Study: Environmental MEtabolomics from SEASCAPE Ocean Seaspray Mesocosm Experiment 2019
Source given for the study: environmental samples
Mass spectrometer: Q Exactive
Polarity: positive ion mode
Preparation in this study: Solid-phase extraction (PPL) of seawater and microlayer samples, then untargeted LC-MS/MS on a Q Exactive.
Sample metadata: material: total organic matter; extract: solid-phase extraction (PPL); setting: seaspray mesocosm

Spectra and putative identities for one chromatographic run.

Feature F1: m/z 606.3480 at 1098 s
**60-100%** 215.128 [C11H19O4+], 229.143 [C12H21O4+]
**25-60%** 129.054 [C6H9O3+]
**5-25%** 69.070 [C5H9+], 101.060 [C5H9O2+], 111.044 [C6H7O2+], 115.075 [C6H11O2+], 143.070 [C7H11O3+], 147.065 [C6H11O4+], 161.081 [C7H13O4+], 197.117 [C11H17O3+], 283.190 [C16H27O4+], 429.246 [C22H37O8+], 443.264 [C23H39O8+]
**0-5%** 83.049, 97.065, 179.107, 184.073, 301.201
Assignment: Likely formula C29H48O12 ([M+NH4]+, ion C29H52NO12+).

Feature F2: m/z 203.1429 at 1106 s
**60-100%** 203.143 [C14H19O+ precursor]
**25-60%** 185.132 [C14H17+ loss of H2O]
**5-25%** 170.109 [C13H14+•]
**0-5%** 119.085 [C9H11+ loss of C5H8O], 143.086, 145.101, 157.101 [C12H13+ loss of C2H6O], 159.117, 161.096, 161.133 [C12H17+ loss of C2H2O], 186.136, 200.062
Assignment: Composition C14H19O+; not identified further.

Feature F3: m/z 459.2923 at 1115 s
**60-100%** 459.292 [C22H44NaO8+ precursor]
**5-25%** 401.287 [C20H42NaO6+ loss of C2H2O2]
**0-5%** 401.242, 402.291
Assignment: Likely formula C22H44O8 ([M+Na]+, ion C22H44NaO8+). Class: Carboxylic acids and derivatives.
Possible structures for C22H44O8 [M+Na]+ (probability): CCCCCCCCCCOCCOCCOCCOCCOCCOCC(=O)O (0.48); none of these (0.52)

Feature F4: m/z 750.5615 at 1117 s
**60-100%** 187.071 [C7H11N2O4+]
**25-60%** 222.110
**5-25%** 81.070 [C6H9+], 95.085 [C7H11+], 109.101 [C8H13+], 121.101 [C9H13+], 123.116 [C9H15+], 126.055 [C6H8NO2+], 137.132 [C10H17+], 144.066 [C6H10NO3+], 149.132 [C11H17+], 162.077 [C6H12NO4+], 163.148 [C12H19+], 169.061 [C7H9N2O3+], 180.086 [C6H14NO5+], 188.074, 191.179 [C14H23+], 201.163 [C15H21+], 204.099, 205.082 [C7H13N2O5+], 229.082 [C9H13N2O5+], 264.119 [C9H18N3O6+]
Assignment: Likely formula C42H75N3O8 ([M+H]+, ion C42H76N3O8+).
Possible structures for C42H75N3O8 [M+H]+ (probability): bacteriohopane-,32,33,34-triol-35-cyclitolguanine, CC(CCC(O)C(O)C(O)COC1C(N=C(N)N)C(O)C(O)C1(O)CO)C1CCC2(C)C1CCC1(C)C2CCC2C3(C)CCCC(C)(C)C3CCC21C (0.43); none of these (0.57)

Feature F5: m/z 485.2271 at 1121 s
**60-100%** 341.112 [C14H23NaO6P+]
**25-60%** 185.115 [C8H18NaO3+]
**5-25%** 89.059 [C4H9O2+], 196.997 [C6H7NaO4P+], 342.115, 397.175 [C18H31NaO6P+ loss of C4H8O2], 485.226 [C22H39NaO8P+ precursor]
**0-5%** 146.982, 186.118, 191.008, 247.070, 398.178
Assignment: Likely formula C22H39O8P ([M+Na]+, ion C22H39NaO8P+). Class: Organic phosphoric acids and derivatives.
Possible structures for C22H39O8P [M+Na]+ (probability): CCCCOCCOCCOP(=O)(OCCOCCOCCCC)Oc1ccccc1 (in silico) (0.21); none of these (0.79)

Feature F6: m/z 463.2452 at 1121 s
**60-100%** 89.059 [C4H9O2+]
**5-25%** 57.070 [C4H9+], 73.065 [C4H9O+], 101.096 [C6H13O+], 107.070 [C4H11O3+], 145.122 [C8H17O2+], 175.015 [C6H8O4P+], 201.031 [C8H10O4P+]
**0-5%** 55.054, 69.070, 83.085, 95.085, 107.085, 119.085, 121.101, 130.086, 135.116, 147.117, 148.146, 163.073, 267.289, 322.670
Assignment: Composition C22H40O8P+; not identified further.

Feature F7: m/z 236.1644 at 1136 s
**60-100%** 176.143 [C12H18N+ loss of C2H4O2], 191.167 [C13H21N+•], 236.164 [C14H22NO2+ precursor]
**25-60%** 162.091 [C10H12NO+ loss of C4H10O], 163.099 [C10H13NO+•], 166.086 [C9H12NO2+ loss of C5H10]
**5-25%** 83.087, 93.071, 109.065 [C7H9O+], 120.081 [C8H10N+], 122.096 [C8H12N+], 136.076 [C8H10NO+], 138.091 [C8H12NO+ loss of C6H10O], 148.076 [C9H10NO+ loss of C5H12O], 149.120, 150.091 [C9H12NO+ loss of C5H10O], 161.120, 178.123 [C11H16NO+ loss of C3H6O], 190.159 [C13H20N+ loss of CH2O2], 203.130 [C13H17NO+•], 204.138 [C13H18NO+ loss of CH4O], 219.162 [C14H21NO+•]
Assignment: Likely formula C14H21NO2 ([M+H]+, ion C14H22NO2+).

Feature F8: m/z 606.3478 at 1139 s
**60-100%** 129.055 [C6H9O3+], 161.081 [C7H13O4+], 229.144 [C12H21O4+]
**25-60%** 143.070 [C7H11O3+], 215.128 [C11H19O4+]
**5-25%** 83.049 [C5H7O+], 111.044 [C6H7O2+], 115.075 [C6H11O2+], 147.065 [C6H11O4+], 183.102 [C10H15O3+], 184.074, 197.117 [C11H17O3+], 429.248 [C22H37O8+]
**0-5%** 69.070 [C5H9+], 73.065, 97.065 [C6H9O+], 101.060, 179.107, 201.112 [C10H17O4+], 230.146, 269.174, 547.388
Assignment: Likely formula C29H48O12 ([M+NH4]+, ion C29H52NO12+).

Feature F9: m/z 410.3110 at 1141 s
**60-100%** 117.054 [C5H9O3+]
**5-25%** 59.049 [C3H7O+], 71.085 [C5H11+], 85.101 [C6H13+], 89.059 [C4H9O2+], 133.086 [C6H13O3+]
**0-5%** 57.070, 69.070, 73.065, 87.044, 103.039, 103.075 [C5H11O2+], 107.070, 121.086, 131.070, 161.081, 368.113
Assignment: Likely formula C20H40O7 ([M+NH4]+, ion C20H44NO7+). Class: Carboxylic acids and derivatives.
Possible structures for C20H40O7 [M+NH4]+ (probability): CCCCCCCCCOCCOCCOCCOCCOCC(=O)OC (in silico) (0.21); none of these (0.79)

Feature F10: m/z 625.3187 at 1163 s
**60-100%** 625.319 [C30H50NaO12+ precursor]
**25-60%** 397.183 [C18H30NaO8+]
**5-25%** 129.057, 161.081 [C7H13O4+], 229.144 [C12H21O4+], 398.187, 465.246 [C23H38NaO8+], 466.249
**0-5%** 111.046, 115.077, 143.070 [C7H11O3+], 147.065, 183.063, 197.117, 215.129, 219.099, 230.147, 251.126, 269.136, 335.183, 399.190, 467.251
Assignment: Likely formula C30H50O12 ([M+Na]+, ion C30H50NaO12+).

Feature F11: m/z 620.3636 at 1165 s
**60-100%** 229.143 [C12H21O4+]
**25-60%** 129.054 [C6H9O3+]
**5-25%** 111.044 [C6H7O2+], 115.075 [C6H11O2+], 143.070 [C7H11O3+], 161.081 [C7H13O4+], 215.128 [C11H19O4+]
**0-5%** 69.070 [C5H9+], 83.049, 97.065, 101.060, 147.065 [C6H11O4+], 179.106, 197.117 [C11H17O3+], 283.189, 443.264 [C23H39O8+]
Assignment: Likely formula C30H50O12 ([M+NH4]+, ion C30H54NO12+).

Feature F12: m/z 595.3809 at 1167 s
**60-100%** 155.068 [C6H12NaO3+], 171.063 [C6H12NaO4+], 199.094 [C8H16NaO4+], 215.090, 243.120 [C10H20NaO5+], 331.174 [C16H27O7+], 509.272 [C25H42NaO9+ loss of C6H14]
**25-60%** 127.037 [C4H8NaO3+], 232.092, 271.151 [C12H24NaO5+], 287.149 [C14H23O6+], 347.171 [C16H27O8+], 375.205, 469.241 [C22H38NaO9+]
Assignment: Likely formula C31H56O9 ([M+Na]+, ion C31H56NaO9+). Class: Benzene and substituted derivatives.
Possible structures for C31H56O9 [M+Na]+ (probability): CCCCCCC(C)(C)c1ccc(OCCOCCOCCOCCOCCOCCOCCOCCO)cc1 (0.34); CCC(C)(C)CC(C)(C)c1ccc(OCCOCCOCCOCCOCCOCCOCCOCCO)cc1 (in silico) (0.03); none of these (0.63)

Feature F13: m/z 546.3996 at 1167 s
**60-100%** 89.059, 121.065 [C8H9O+], 133.086, 247.205 [C17H27O+]
**25-60%** 71.085 [C5H11+], 85.101 [C6H13+], 147.080 [C10H11O+], 165.091 [C10H13O2+], 291.232 [C19H31O2+]
**5-25%** 57.070 [C4H9+], 87.044 [C4H7O2+], 107.070 [C4H11O3+], 149.096 [C10H13O+], 163.111 [C11H15O+], 177.112, 209.117 [C12H17O3+]
**0-5%** 93.070 [C7H9+], 104.106, 123.080, 135.081 [C9H11O+], 159.117, 191.106
Assignment: Likely formula C29H52O8 ([M+NH4]+, ion C29H56NO8+).
Possible structures for C29H52O8 [M+NH4]+ (probability): CCCCCCCCCc1ccc(OCCOCCOCCOCCOCCOCCOCCO)cc1 (0.49); CCCCCCC(C)(C)c1ccc(OCCOCCOCCOCCOCCOCCOCCO)cc1 (0.06); CCC(C)CCC(CC)c1ccc(OCCOCCOCCOCCOCCOCCOCCO)cc1 (0.05); CC(C)CCCCCCc1ccc(OCCOCCOCCOCCOCCOCCOCCO)cc1 (0.03); none of these (0.37)

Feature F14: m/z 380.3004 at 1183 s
**60-100%** 117.055 [C5H9O3+]
**25-60%** 297.197
**5-25%** 59.049 [C3H7O+], 71.085 [C5H11+], 85.101 [C6H13+], 87.044 [C4H7O2+], 89.060 [C4H9O2+], 163.098, 255.149, 339.243
**0-5%** 57.070 [C4H9+], 136.113, 213.103
Assignment: Likely formula C19H38O6 ([M+NH4]+, ion C19H42NO6+).
Possible structures for C19H38O6 [M+NH4]+ (probability): methyl 2-[2-[2-(2-decoxyethoxy)ethoxy]ethoxy]acetate, CCCCCCCCCCOCCOCCOCCOCC(=O)OC (0.51); none of these (0.49)

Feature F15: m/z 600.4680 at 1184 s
**60-100%** 89.059 [C4H9O2+]
**25-60%** 133.086 [C6H13O3+]
**5-25%** 57.070 [C4H9+], 71.085 [C5H11+], 73.065 [C4H9O+], 85.101 [C6H13+], 87.044 [C4H7O2+], 107.070 [C4H11O3+], 117.091 [C6H13O2+], 177.112 [C8H17O4+]
**0-5%** 69.070 [C5H9+], 97.101 [C7H13+], 99.117 [C7H15+]
Assignment: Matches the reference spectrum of Polidocanol. Formula C30H62O10, ion [M+NH4]+, structure CCCCCCCCCCCCOCCOCCOCCOCCOCCOCCOCCOCCOCCO. Chain isomers are possible.

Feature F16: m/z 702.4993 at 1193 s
**60-100%** 117.054 [C5H9O3+]
**5-25%** 57.070 [C4H9+], 59.049 [C3H7O+], 71.085 [C5H11+], 85.101 [C6H13+], 89.059 [C4H9O2+], 104.106, 133.086 [C6H13O3+]
**0-5%** 73.064, 87.044, 107.071, 117.090, 118.058, 132.101, 161.081 [C7H13O4+], 163.143, 169.969, 191.087, 215.778, 244.880, 429.282, 617.970
Assignment: Likely formula C34H68O13 ([M+NH4]+, ion C34H72NO13+).
Possible structures for C34H68O13 [M+NH4]+ (probability): CCCCCCCCCCCOCCOCCOCCOCCOCCOCCOCCOCCOCCOCCOCC(=O)OC (in silico) (0.20); CCCCCCCCCCCCOCCOCCOCCOCCOCCOCCOCCOCCOCCOCCOCC(=O)O (0.06); none of these (0.74)

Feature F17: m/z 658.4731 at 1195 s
**60-100%** 117.055 [C5H9O3+]
**5-25%** 59.049 [C3H7O+], 71.085 [C5H11+], 85.101 [C6H13+], 89.060 [C4H9O2+]
**0-5%** 57.070 [C4H9+], 73.065, 87.044, 97.101, 107.070, 117.091, 118.058, 133.086 [C6H13O3+], 161.081 [C7H13O4+], 177.112
Assignment: Likely formula C32H64O12 ([M+NH4]+, ion C32H68NO12+).
Possible structures for C32H64O12 [M+NH4]+ (probability): CCCCCCCCCCCOCCOCCOCCOCCOCCOCCOCCOCCOCCOCC(=O)OC (in silico) (0.21); none of these (0.79)

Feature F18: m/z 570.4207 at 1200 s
**60-100%** 117.055 [C5H9O3+]
**5-25%** 59.049 [C3H7O+], 71.085 [C5H11+], 85.101 [C6H13+], 89.060 [C4H9O2+], 118.058
**0-5%** 57.070 [C4H9+], 73.065, 87.044, 97.101, 103.075, 107.070, 133.086 [C6H13O3+], 161.081 [C7H13O4+], 177.112
Assignment: Likely formula C28H56O10 ([M+NH4]+, ion C28H60NO10+).
Possible structures for C28H56O10 [M+NH4]+ (probability): CCCCCCCCCCCOCCOCCOCCOCCOCCOCCOCCOCC(=O)OC (in silico) (0.19); CCCCCCCCCCOCCOCCOCCOCCOCCOCCOCCOCCC(=O)OC (0.06); none of these (0.75)

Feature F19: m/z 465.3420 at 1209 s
**60-100%** 117.054 [C5H9O3+]
**25-60%** 89.059 [C4H9O2+]
**5-25%** 57.069 [C4H9+], 59.049 [C3H7O+], 71.085 [C5H11+], 85.101 [C6H13+], 133.086 [C6H13O3+]
**0-5%** 73.065 [C4H9O+]
Assignment: Composition C24H49O8+; not identified further.

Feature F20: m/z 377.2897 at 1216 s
**60-100%** 117.054 [C5H9O3+]
**5-25%** 57.070 [C4H9+], 59.049 [C3H7O+], 71.085 [C5H11+], 85.101 [C6H13+], 87.044 [C4H7O2+], 89.059 [C4H9O2+]
**0-5%** 103.039, 103.075, 107.071, 133.086, 163.097, 377.285 [C20H41O6+ precursor]
Assignment: Likely formula C20H40O6 ([M+H]+, ion C20H41O6+). Class: Carboxylic acids and derivatives.
Possible structures for C20H40O6 [M+H]+ (probability): CCCCCCCCCCCOCCOCCOCCOCC(=O)OC (in silico) (0.15); none of these (0.85)

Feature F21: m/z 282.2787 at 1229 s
**60-100%** 200.201 [C12H26NO+ loss of C6H10]
**25-60%** 282.279 [C18H36NO+ precursor]
**5-25%** 201.204
**0-5%** 83.085, 88.075, 102.091
Assignment: Likely formula C18H35NO ([M+H]+, ion C18H36NO+).
Possible structures for C18H35NO [M+H]+ (probability): N-cyclohexyldodecanamide, CCCCCCCCCCCC(=O)NC1CCCCC1 (0.46); none of these (0.54)

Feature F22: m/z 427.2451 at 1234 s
**60-100%** 167.104 [C8H16NaO2+], 315.121 [C16H20NaO5+], 427.245 [C24H36NaO5+ precursor]
**25-60%** 189.016 [C8H6NaO4+], 301.141 [C16H22NaO4+]
**5-25%** 109.101 [C8H13+], 168.108, 171.005, 302.145, 316.124
**0-5%** 83.086, 115.040, 123.117, 127.112 [C8H15O+], 190.019, 233.116, 319.150, 338.254, 389.210
Assignment: Likely formula C24H36O5 ([M+Na]+, ion C24H36NaO5+).
Possible structures for C24H36O5 [M+Na]+ (probability): CCCCC(CC)COC(=O)c1ccccc1C(=O)OCC(CC)CCC(C)=O (in silico) (0.08); 2-O-octanoyl 1-O-octyl benzene-1,2-dicarboxylate, CCCCCCCCOC(=O)c1ccccc1C(=O)OC(=O)CCCCCCC (0.05); none of these (0.87)

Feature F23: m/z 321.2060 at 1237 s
**60-100%** 149.023 [C8H5O3+]
**5-25%** 167.034 [C8H7O4+]
**0-5%** 95.085, 109.101, 123.116, 229.123
Assignment: Likely formula C19H28O4 ([M+H]+, ion C19H29O4+). Class: Benzene and substituted derivatives.
Possible structures for C19H28O4 [M+H]+ (probability): CCCCCCC(C)OC(=O)c1ccccc1C(=O)OCCC (in silico) (0.14); Phthalic acid, octyl propyl ester, CCCCCCCCOC(=O)c1ccccc1C(=O)OCCC (0.09); 2-undecoxycarbonylbenzoic acid, CCCCCCCCCCCOC(=O)c1ccccc1C(=O)O (0.06); 2-O-(2-ethylhexyl) 1-O-propyl benzene-1,2-dicarboxylate, CCCCC(CC)COC(=O)c1ccccc1C(=O)OCCC (0.03); CCCCCC(CC)OC(=O)c1ccccc1C(=O)OCCC (in silico) (0.03); none of these (0.65)

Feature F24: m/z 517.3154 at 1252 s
**60-100%** 209.117 [C12H17O3+], 237.112 [C13H17O4+]
**5-25%** 181.050 [C9H9O4+], 517.309 [C30H45O7+ precursor]
**0-5%** 64.045, 73.100, 84.108, 93.876, 125.132, 144.864, 153.055, 179.142 [C12H19O+], 185.017, 186.876, 191.105, 195.895, 207.136, 242.180, 264.830, 328.210
Assignment: Composition C30H45O7+; not identified further.

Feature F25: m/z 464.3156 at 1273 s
**60-100%** 352.191 [C22H26NO3+]
**25-60%** 353.194, 408.253 [C26H34NO3+ loss of C4H8], 464.316 [C30H42NO3+ precursor]
**5-25%** 158.096 [C11H12N+], 161.096 [C11H13O+], 173.120, 278.154 [C19H20NO+], 279.157, 293.177 [C20H23NO+•], 320.163 [C21H22NO2+], 320.200 [C22H26NO+], 321.167, 334.217 [C23H28NO+], 335.224 [C23H29NO+•], 336.228, 360.268 [C26H34N+], 362.248 [C25H32NO+], 363.251, 367.214, 377.271 [C26H35NO+•], 409.257
Assignment: Composition C30H42NO3+; not identified further.
